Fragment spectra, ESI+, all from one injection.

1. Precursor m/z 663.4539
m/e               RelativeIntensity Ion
57.0704           999               C4H9+
58.0737           46
147.1169          138               C11H15+
251.0468          90                C12H12O4P+
307.1098          37
327.0785          617               C18H16O4P+
328.0817          132
383.1410          814               C22H24O4P+
384.1442          206
439.2038          894               C26H32O4P+
440.2069          247
441.2082          26
495.2664          991               C30H40O4P+
496.2699          323
497.2732          29
551.3288          483               C34H48O4P+
552.3322          157
553.3344          25
607.3917          118               C38H56O4P+ (loss of C4H8)
608.3961          52
Interpretation: Formula only (level 4): C42H63O4P, [M+H]+. It comes off at 8.1 min.

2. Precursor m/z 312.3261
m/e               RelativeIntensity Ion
57.0704           189               C4H9+
60.0449           965               C2H6NO+
64.0300           53
69.0704           62                C5H9+
71.0859           86                C5H11+
73.0286           126
81.0699           78                C6H9+
85.1012           82                C6H13+
89.0598           94
121.1012          85                C9H13+
127.0560          60
218.1028          62
239.1507          62
256.2633          227               C16H34NO+ (loss of C4H8)
312.3263          999               C20H42NO+ (precursor)
Interpretation: Likely formula C20H41NO ([M+H]+, ion C20H42NO+). Confidence 0.92. It comes off at 7.0 min.
Chance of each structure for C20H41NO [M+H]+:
- N-octadecylacetamide, CCCCCCCCCCCCCCCCCCNC(C)=O (0.19)
- N-octadecan-2-ylacetamide, CCCCCCCCCCCCCCCCC(C)NC(C)=O (0.04)
- something else (0.77)

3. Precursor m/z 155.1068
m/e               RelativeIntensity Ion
51.9406           150
55.0547           175               C4H7+
58.0657           921
59.0735           226
67.0547           424               C5H7+ (loss of C4H8O2)
69.0702           135               C5H9+ (loss of C4H6O2)
81.0701           999               C6H9+ (loss of C3H6O2)
93.0700           236               C7H9+ (loss of C2H6O2)
95.0856           399               C7H11+ (loss of C2H4O2)
97.0285           172               C5H5O2+ (loss of C4H10)
109.0649          275               C7H9O+ (loss of C2H6O)
109.1014          552               C8H13+ (loss of CH2O2)
111.0441          182               C6H7O2+ (loss of C3H8)
112.0758          155
113.9638          155
114.0551          617
126.9556          119
137.0597          180
137.0961          150               C9H13O+ (loss of H2O)
137.1326          178
138.0550          184
149.9619          131
Interpretation: Likely formula C9H14O2 ([M+H]+, ion C9H15O2+). Confidence 0.97. It comes off at 1.6 min.

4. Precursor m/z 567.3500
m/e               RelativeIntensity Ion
159.0803          131
173.0597          128
175.1118          138
187.0755          367
191.0703          133
202.1226          333               C13H16NO+
215.0705          686
219.0655          103
220.1333          143               C13H18NO2+
233.0810          215
243.0658          175
248.1282          465               C14H18NO3+
261.0764          192
261.1485          111
263.0914          118
266.1388          999
267.1421          146
289.1433          503
290.1472          115
307.0817          113
317.1388          402               C9H23FN4O5P+
363.2165          135               C12H33FN4O5P+
Interpretation: Ion C23H51F3N4O6P+; neutral C23H50F3N4O6P, RDBE 0; structure open. It comes off at 7.3 min.

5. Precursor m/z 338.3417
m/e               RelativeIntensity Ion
55.0547           209               C4H7+
57.0704           494               C4H9+
60.0449           375               C2H6NO+
67.0546           220               C5H7+
69.0703           631               C5H9+
71.0859           199               C5H11+
81.0701           537               C6H9+
83.0858           583               C6H11+
85.1013           255               C6H13+
95.0855           527               C7H11+
97.0649           189               C6H9O+
97.1013           689               C7H13+
100.0757          251               C5H10NO+
107.0856          244               C8H11+
109.1014          176               C8H13+
111.1170          237               C8H15+
114.0914          220               C6H12NO+
121.1014          358               C9H13+
135.1168          313               C10H15+
149.1326          166               C11H17+
163.1481          154               C12H19+
338.3419          999               C22H44NO+ (precursor)
Interpretation: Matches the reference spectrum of FA 22:1 amide: C22H43NO, ion [M+H]+. The chain is known only by its carbons and double bonds. It comes off at 7.4 min.

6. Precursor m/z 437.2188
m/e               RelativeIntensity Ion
53.9945           40
62.9378           42
134.9534          44
195.1223          54
198.9220          44
229.1952          43                C17H25+
237.1023          248               C15H13N2O+
238.1060          65
269.1286          999               C16H17N2O2+
270.1318          132
290.0723          47
353.1761          54
387.2579          47
388.7337          55
403.2021          48
Interpretation: Ion formula C24H29N4O4+; adduct and structure open. Confidence 0.98. It comes off at 3.9 min.

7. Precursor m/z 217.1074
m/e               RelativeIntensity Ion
55.0548           98                C4H7+
57.0341           97                C3H5O+
80.9482           180
83.0493           206               C5H7O+
89.0598           187               C4H9O2+
95.0856           125               C7H11+
97.0648           204               C6H9O+
101.0598          210               C5H9O2+
109.0650          100               C7H9O+
109.1013          96                C8H13+
111.0442          744               C6H7O2+
123.0804          205               C8H11O+ (loss of C2H6O4)
129.0547          195               C6H9O3+ (loss of C4H8O2)
153.0912          92                C9H13O2+ (loss of CH2O2 + H2O)
155.0704          999               C8H11O3+ (loss of C2H6O2)
155.1068          164               C9H15O2+ (loss of CH2O3)
173.0811          748               C8H13O4+ (loss of C2H4O)
173.0922          486
181.0862          122               C10H13O3+ (loss of 2 H2O)
183.1016          123
199.0965          196               C10H15O4+ (loss of H2O)
217.1071          743               C10H17O5+ (precursor)
Interpretation: Best ion formula, uncertain: C10H17O5+. Confidence 0.55. It comes off at 1.2 min.

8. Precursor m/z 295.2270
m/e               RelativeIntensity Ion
57.0704           134
67.0547           215               C5H7+
71.0859           465               C5H11+
79.0545           241               C6H7+
81.0702           333               C6H9+
90.9768           351
91.0544           145               C7H7+
93.0700           389               C7H9+
95.0857           308               C7H11+
99.0806           294               C6H11O+
105.0700          159               C8H9+
107.0857          290               C8H11+
121.1014          357               C9H13+
135.1170          497               C10H15+
149.1325          149               C11H17+
151.1120          175               C10H15O+
161.0963          145
179.1433          999               C12H19O+
180.1466          135
203.1068          198
221.1175          421
277.2166          432               C18H29O2+ (loss of H2O)
Interpretation: [M+H]+ of FA 18:3;O, C18H30O3; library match, given at the level the spectrum supports. Belongs to fatty acid. It comes off at 5.4 min.

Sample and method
Sample origin: Homo sapiens
Mass spectrometer: Q Exactive
Material: human milk
